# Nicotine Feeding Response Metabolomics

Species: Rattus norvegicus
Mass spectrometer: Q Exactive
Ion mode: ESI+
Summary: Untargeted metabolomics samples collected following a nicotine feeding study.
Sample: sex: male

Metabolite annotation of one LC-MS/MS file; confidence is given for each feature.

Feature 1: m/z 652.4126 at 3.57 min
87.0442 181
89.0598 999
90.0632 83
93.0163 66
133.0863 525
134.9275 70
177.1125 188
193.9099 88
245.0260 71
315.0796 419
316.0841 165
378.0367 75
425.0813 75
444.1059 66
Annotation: The ion is C28H62NO15+. Estimated probability 0.99.
Fragment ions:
  87.0442 C4H7O2+
  89.0598 C4H9O2+
  133.0863 C6H13O3+
  177.1125 C8H17O4+

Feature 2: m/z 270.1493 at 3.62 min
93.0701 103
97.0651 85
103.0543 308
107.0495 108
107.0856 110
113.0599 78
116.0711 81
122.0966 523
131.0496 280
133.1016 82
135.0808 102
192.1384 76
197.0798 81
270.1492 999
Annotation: The ion is C17H20NO2+. Estimated probability 0.99.
Fragment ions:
  93.0701 C7H9+
  97.0651 C6H9O+
  103.0543 C8H7+
  107.0495 C7H7O+
  107.0856 C8H11+
  113.0599 C6H9O2+
  116.0711 C5H10NO2+
  122.0966 C8H12N+
  131.0496 C9H7O+
  133.1016 C10H13+
  135.0808 C9H11O+
  270.1492 precursor

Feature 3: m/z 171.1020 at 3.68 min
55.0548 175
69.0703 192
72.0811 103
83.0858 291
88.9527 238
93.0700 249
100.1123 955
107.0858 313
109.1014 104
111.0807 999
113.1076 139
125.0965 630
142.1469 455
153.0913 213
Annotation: Likely formula C9H14O3 ([M+H]+, ion C9H15O3+). Estimated probability 0.92.
Fragment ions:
  55.0548 C4H7+
  69.0703 C5H9+
  83.0858 C6H11+
  93.0700 C7H9+
  107.0858 C8H11+
  109.1014 C8H13+
  111.0807 C7H11O+
  125.0965 C8H13O+
  153.0913 C9H13O2+
